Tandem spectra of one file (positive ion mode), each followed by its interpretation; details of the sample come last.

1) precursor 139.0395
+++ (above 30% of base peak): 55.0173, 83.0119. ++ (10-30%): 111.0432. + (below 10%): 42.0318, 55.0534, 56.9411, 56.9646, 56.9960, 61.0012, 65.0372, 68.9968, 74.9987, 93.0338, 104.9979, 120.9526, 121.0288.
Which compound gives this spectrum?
Composition C7H7O3+; not identified further. (p = 0.99). Elutes at 148 s.
Peaks: 55.0173: C3H3O+ loss of C4H4O2 | 55.0534: C4H7+ loss of C3O3 | 83.0119: C4H3O2+ loss of C3H4O | 111.0432: C6H7O2+ loss of CO

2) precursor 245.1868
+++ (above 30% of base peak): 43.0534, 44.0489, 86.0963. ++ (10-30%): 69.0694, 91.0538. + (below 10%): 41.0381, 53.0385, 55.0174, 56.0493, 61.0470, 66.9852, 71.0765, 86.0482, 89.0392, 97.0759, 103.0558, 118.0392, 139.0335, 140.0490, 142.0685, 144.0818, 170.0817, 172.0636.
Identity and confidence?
C12H24N2O3, seen as [M+H]+. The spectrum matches Leucylleucine, CC(C)CC(N)C(O)=NC(CC(C)C)C(=O)O (MSI level 2). Regioisomers cannot be ruled out by MS2. Elutes at 149 s.
Peaks: 41.0381: C3H5+ | 43.0534: C3H7+ | 44.0489: C2H6N+ | 69.0694: C5H9+ | 86.0963: C5H12N+

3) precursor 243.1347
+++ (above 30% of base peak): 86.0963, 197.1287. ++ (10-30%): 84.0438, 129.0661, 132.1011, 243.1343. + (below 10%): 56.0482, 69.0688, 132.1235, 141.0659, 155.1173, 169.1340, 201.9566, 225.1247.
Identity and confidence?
Likely formula C11H18N2O4 ([M+H]+, ion C11H19N2O4+). Likely class: Carboxylic acids and derivatives. (p = 0.83). Elutes at 149 s.
Peaks: 84.0438: C4H6NO+ | 86.0963: C5H12N+ | 129.0661: C5H9N2O2+ | 132.1011: C6H14NO2+ | 197.1287: C10H17N2O2+ loss of CH2O2 | 243.1343: precursor
Ranked candidates for C11H18N2O4 [M+H]+: 3-(5-butan-2-yl-3,6-dioxopiperazin-2-yl)propanoic acid, CCC(C)C1NC(=O)C(CCC(=O)O)NC1=O 7% | PyroglutamylIsoleucine, CCC(C)C(NC(=O)C1CCC(=O)N1)C(=O)O 6% | Pyroglutamylleucine, CC(C)CC(NC(=O)C1CCC(=O)N1)C(=O)O 5% | none of these 82%

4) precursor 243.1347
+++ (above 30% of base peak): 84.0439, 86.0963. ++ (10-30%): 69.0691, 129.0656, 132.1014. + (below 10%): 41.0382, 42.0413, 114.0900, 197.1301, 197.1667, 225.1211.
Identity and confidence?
Composition C11H19N2O4+; not identified further. (p = 1.00). Elutes at 149 s.
Peaks: 69.0691: C5H9+ | 84.0439: C4H6NO+ | 86.0963: C5H12N+ | 129.0656: C5H9N2O2+ | 132.1014: C6H14NO2+

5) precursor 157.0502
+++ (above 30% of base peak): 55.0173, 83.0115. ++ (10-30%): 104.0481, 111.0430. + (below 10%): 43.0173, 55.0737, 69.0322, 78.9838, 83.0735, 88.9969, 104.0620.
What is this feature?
Likely formula C7H8O4 ([M+H]+, ion C7H9O4+). (p = 0.86). Elutes at 149 s.
Peaks: 55.0173: C3H3O+ | 69.0322: C4H5O+ loss of C3H4O3 | 83.0115: C4H3O2+ loss of C3H6O2 | 111.0430: C6H7O2+ loss of CH2O2

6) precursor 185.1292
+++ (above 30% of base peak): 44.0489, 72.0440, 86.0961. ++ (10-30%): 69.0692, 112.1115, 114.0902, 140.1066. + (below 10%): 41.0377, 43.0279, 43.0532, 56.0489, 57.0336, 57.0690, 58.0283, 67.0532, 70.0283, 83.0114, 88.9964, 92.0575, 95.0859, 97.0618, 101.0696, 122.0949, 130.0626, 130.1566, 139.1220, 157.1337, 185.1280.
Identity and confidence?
Composition C9H17N2O2+; not identified further. (p = 1.00). Elutes at 150 s.
Peaks: 43.0532: C3H7+ | 44.0489: C2H6N+ | 56.0489: C3H6N+ | 58.0283: C2H4NO+ | 67.0532: C5H7+ | 69.0692: C5H9+ | 72.0440: C3H6NO+ | 83.0114: C4H3O2+ | 86.0961: C5H12N+ loss of C4H5NO2 | 112.1115: C7H14N+ loss of C2H3NO2 | 114.0902: C6H12NO+ loss of C3H5NO | 140.1066: C8H14NO+ loss of CH3NO | 185.1280: precursor

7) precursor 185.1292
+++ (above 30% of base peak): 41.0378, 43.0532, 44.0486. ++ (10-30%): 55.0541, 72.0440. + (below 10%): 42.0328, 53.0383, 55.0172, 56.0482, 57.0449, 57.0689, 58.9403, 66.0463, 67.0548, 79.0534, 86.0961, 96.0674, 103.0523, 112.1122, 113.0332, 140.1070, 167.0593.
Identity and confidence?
Likely formula C9H16N2O2 ([M+H]+, ion C9H17N2O2+). (p = 0.98). Elutes at 150 s.
Peaks: 41.0378: C3H5+ | 43.0532: C3H7+ | 44.0486: C2H6N+ | 53.0383: C4H5+ | 55.0541: C4H7+ | 56.0482: C3H6N+ | 57.0689: C4H9+ | 72.0440: C3H6NO+ | 140.1070: C8H14NO+ loss of CH3NO

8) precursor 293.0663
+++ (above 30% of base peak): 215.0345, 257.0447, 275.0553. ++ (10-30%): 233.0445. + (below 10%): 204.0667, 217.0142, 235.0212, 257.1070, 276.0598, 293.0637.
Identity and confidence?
Likely formula C14H12O7 ([M+H]+, ion C14H13O7+). (p = 0.99). Elutes at 151 s.
Peaks: 215.0345: C12H7O4+ loss of C2H6O3 | 233.0445: C12H9O5+ loss of C2H4O2 | 257.0447: C14H9O5+ loss of 2 H2O | 275.0553: C14H11O6+ loss of H2O | 293.0637: precursor
Ranked candidates for C14H12O7 [M+H]+: CC(=O)CC(O)c1coc2cc(O)cc(C(=O)O)c2c1=O 17% | none of these 83%

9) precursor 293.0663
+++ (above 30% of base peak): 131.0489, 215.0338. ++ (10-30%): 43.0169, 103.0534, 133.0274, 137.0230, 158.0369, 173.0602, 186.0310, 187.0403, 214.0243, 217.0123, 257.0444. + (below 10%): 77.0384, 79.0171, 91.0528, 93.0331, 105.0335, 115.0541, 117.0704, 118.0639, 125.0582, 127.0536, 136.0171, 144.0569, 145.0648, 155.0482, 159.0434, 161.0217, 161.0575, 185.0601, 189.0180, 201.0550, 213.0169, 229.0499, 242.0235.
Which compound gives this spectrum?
Likely formula C14H12O7 ([M+H]+, ion C14H13O7+). (p = 0.95). Elutes at 151 s.
Peaks: 43.0169: C2H3O+ | 77.0384: C6H5+ | 79.0171: C5H3O+ | 103.0534: C8H7+ | 105.0335: C7H5O+ | 115.0541: C9H7+ | 117.0704: C9H9+ | 127.0536: C10H7+ | 131.0489: C9H7O+ | 133.0274: C8H5O2+ | 137.0230: C7H5O3+ | 145.0648: C10H9O+ | 159.0434: C10H7O2+ | 161.0217: C9H5O3+ | 173.0602: C11H9O2+ | 186.0310: C11H6O3+• | 215.0338: C12H7O4+ loss of C2H6O3 | 229.0499: C13H9O4+ loss of CH2O2 + H2O | 257.0444: C14H9O5+ loss of 2 H2O
Ranked candidates for C14H12O7 [M+H]+: CC(=O)CC(O)c1coc2cc(O)cc(C(=O)O)c2c1=O 23% | 3,4,5-triacetylphthalic acid, CC(=O)c1cc(C(=O)O)c(C(=O)O)c(C(C)=O)c1C(C)=O 3% | none of these 74%

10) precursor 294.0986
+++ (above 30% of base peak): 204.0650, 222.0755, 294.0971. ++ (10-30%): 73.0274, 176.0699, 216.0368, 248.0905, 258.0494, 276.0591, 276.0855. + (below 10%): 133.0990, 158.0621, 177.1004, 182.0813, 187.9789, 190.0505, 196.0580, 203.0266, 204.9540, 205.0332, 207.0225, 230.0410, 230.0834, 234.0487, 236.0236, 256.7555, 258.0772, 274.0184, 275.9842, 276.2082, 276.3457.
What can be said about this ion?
Composition C14H16NO6+; not identified further. (p = 0.98). Elutes at 152 s.
Peaks: 73.0274: C3H5O2+ | 176.0699: C10H10NO2+ | 182.0813: C9H12NO3+ | 204.0650: C11H10NO3+ loss of C3H6O3 | 222.0755: C11H12NO4+ loss of C3H4O2 | 248.0905: C13H14NO4+ loss of CH2O2 | 276.0855: C14H14NO5+ loss of H2O | 294.0971: precursor

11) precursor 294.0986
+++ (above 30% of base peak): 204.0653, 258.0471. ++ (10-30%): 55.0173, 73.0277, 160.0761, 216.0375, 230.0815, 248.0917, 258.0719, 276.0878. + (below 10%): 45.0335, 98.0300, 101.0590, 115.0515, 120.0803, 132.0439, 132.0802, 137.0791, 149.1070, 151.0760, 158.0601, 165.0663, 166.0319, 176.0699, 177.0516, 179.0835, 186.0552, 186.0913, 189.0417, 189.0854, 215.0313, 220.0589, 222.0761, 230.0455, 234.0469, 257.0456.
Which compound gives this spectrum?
Likely formula C14H15NO6 ([M+H]+, ion C14H16NO6+). (p = 0.92). Elutes at 152 s.
Peaks: 45.0335: C2H5O+ | 55.0173: C3H3O+ | 73.0277: C3H5O2+ | 101.0590: C5H9O2+ | 120.0803: C8H10N+ | 132.0802: C9H10N+ | 158.0601: C10H8NO+ | 160.0761: C10H10NO+ | 176.0699: C10H10NO2+ | 186.0552: C11H8NO2+ | 204.0653: C11H10NO3+ loss of C3H6O3 | 230.0815: C13H12NO3+ loss of CH2O2 + H2O | 248.0917: C13H14NO4+ loss of CH2O2

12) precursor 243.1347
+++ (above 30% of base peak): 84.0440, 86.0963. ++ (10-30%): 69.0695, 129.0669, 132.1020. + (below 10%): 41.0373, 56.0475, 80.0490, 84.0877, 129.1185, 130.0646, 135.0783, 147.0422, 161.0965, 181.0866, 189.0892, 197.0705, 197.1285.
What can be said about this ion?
Composition C11H19N2O4+; not identified further. (p = 1.00). Elutes at 153 s.
Peaks: 41.0373: C3H5+ | 69.0695: C5H9+ | 80.0490: C5H6N+ | 84.0440: C4H6NO+ | 86.0963: C5H12N+ | 132.1020: C6H14NO2+

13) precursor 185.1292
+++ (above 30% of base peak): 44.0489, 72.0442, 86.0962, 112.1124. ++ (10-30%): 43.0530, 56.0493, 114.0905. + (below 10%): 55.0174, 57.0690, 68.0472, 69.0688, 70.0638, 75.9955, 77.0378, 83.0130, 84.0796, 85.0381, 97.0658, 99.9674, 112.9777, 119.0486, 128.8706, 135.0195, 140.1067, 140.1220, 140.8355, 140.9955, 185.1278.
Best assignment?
Composition C9H17N2O2+; not identified further. (p = 1.00). Elutes at 153 s.
Peaks: 43.0530: C3H7+ | 44.0489: C2H6N+ | 56.0493: C3H6N+ | 70.0638: C4H8N+ | 72.0442: C3H6NO+ | 77.0378: C6H5+ | 83.0130: C4H3O2+ | 84.0796: C5H10N+ | 86.0962: C5H12N+ loss of C4H5NO2 | 112.1124: C7H14N+ loss of C2H3NO2 | 114.0905: C6H12NO+ loss of C3H5NO | 140.1067: C8H14NO+ loss of CH3NO | 185.1278: precursor

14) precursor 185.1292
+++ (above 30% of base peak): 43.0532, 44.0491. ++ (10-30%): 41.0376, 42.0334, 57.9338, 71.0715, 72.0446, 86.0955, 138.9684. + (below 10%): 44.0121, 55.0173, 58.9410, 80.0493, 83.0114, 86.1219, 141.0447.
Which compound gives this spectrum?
Likely formula C9H16N2O2 ([M+H]+, ion C9H17N2O2+). Likely class: Carboxylic acids and derivatives. (p = 0.95). Elutes at 153 s.
Peaks: 41.0376: C3H5+ | 42.0334: C2H4N+ | 43.0532: C3H7+ | 44.0121: CH2NO+ | 44.0491: C2H6N+ | 72.0446: C3H6NO+ | 80.0493: C5H6N+ | 86.0955: C5H12N+ loss of C4H5NO2

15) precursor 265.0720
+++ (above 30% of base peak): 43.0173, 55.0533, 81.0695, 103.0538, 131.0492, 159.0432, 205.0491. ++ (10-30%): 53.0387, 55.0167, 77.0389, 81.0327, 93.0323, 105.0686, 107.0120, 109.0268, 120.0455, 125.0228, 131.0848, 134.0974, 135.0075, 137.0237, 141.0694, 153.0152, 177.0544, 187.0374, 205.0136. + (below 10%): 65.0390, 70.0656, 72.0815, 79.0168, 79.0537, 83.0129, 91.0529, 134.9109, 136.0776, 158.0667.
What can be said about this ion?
Likely formula C13H12O6 ([M+H]+, ion C13H13O6+). (p = 0.96). Elutes at 156 s.
Peaks: 43.0173: C2H3O+ | 53.0387: C4H5+ | 55.0167: C3H3O+ | 55.0533: C4H7+ | 65.0390: C5H5+ | 77.0389: C6H5+ | 79.0168: C5H3O+ | 79.0537: C6H7+ | 81.0327: C5H5O+ | 81.0695: C6H9+ | 83.0129: C4H3O2+ | 91.0529: C7H7+ | 93.0323: C6H5O+ | 103.0538: C8H7+ | 105.0686: C8H9+ | 125.0228: C6H5O3+ | 131.0492: C9H7O+ | 131.0848: C10H11+ | 137.0237: C7H5O3+ | 141.0694: C11H9+ | 159.0432: C10H7O2+ | 177.0544: C10H9O3+ loss of C3H4O3 | 187.0374: C11H7O3+ loss of C2H6O3 | 205.0491: C11H9O4+ loss of C2H4O2

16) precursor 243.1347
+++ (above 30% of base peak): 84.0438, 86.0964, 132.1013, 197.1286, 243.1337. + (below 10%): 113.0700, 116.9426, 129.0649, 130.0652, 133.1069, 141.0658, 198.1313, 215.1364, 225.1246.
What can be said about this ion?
Likely formula C11H18N2O4 ([M+H]+, ion C11H19N2O4+). (p = 0.83). Elutes at 156 s.
Peaks: 84.0438: C4H6NO+ | 86.0964: C5H12N+ | 129.0649: C5H9N2O2+ | 132.1013: C6H14NO2+ | 141.0658: C6H9N2O2+ | 197.1286: C10H17N2O2+ loss of CH2O2 | 243.1337: precursor
Ranked candidates for C11H18N2O4 [M+H]+: 3-(5-butan-2-yl-3,6-dioxopiperazin-2-yl)propanoic acid, CCC(C)C1NC(=O)C(CCC(=O)O)NC1=O 7% | PyroglutamylIsoleucine, CCC(C)C(NC(=O)C1CCC(=O)N1)C(=O)O 6% | Pyroglutamylleucine, CC(C)CC(NC(=O)C1CCC(=O)N1)C(=O)O 5% | none of these 82%

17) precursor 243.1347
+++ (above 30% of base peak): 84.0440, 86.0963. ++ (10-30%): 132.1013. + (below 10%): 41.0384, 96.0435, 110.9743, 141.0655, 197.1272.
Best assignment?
Composition C11H19N2O4+; not identified further. (p = 1.00). Elutes at 156 s.
Peaks: 84.0440: C4H6NO+ | 86.0963: C5H12N+ | 132.1013: C6H14NO2+

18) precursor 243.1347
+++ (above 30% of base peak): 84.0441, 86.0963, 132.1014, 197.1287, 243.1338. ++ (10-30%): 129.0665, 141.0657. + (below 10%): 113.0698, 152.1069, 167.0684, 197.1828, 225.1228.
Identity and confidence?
Likely formula C11H18N2O4 ([M+H]+, ion C11H19N2O4+). (p = 0.83). Elutes at 156 s.
Peaks: 84.0441: C4H6NO+ | 86.0963: C5H12N+ | 129.0665: C5H9N2O2+ | 132.1014: C6H14NO2+ | 141.0657: C6H9N2O2+ | 197.1287: C10H17N2O2+ loss of CH2O2 | 225.1228: C11H17N2O3+ loss of H2O | 243.1338: precursor
Ranked candidates for C11H18N2O4 [M+H]+: 3-(5-butan-2-yl-3,6-dioxopiperazin-2-yl)propanoic acid, CCC(C)C1NC(=O)C(CCC(=O)O)NC1=O 7% | PyroglutamylIsoleucine, CCC(C)C(NC(=O)C1CCC(=O)N1)C(=O)O 6% | Pyroglutamylleucine, CC(C)CC(NC(=O)C1CCC(=O)N1)C(=O)O 5% | none of these 82%

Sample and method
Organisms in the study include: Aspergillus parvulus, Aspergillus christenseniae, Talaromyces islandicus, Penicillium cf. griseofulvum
MS platform: 6545 Q-TOF LC/MS
Study design: Screening of filamentous fungi for production of quinones (toluquinone, terreic acid, anthraquinones) on several agar and liquid media. Extracts of colonies, agar or supernatant were analysed by UHPLC-DAD-QTOF MS to see which strains and media yield the quinones.
Dataset: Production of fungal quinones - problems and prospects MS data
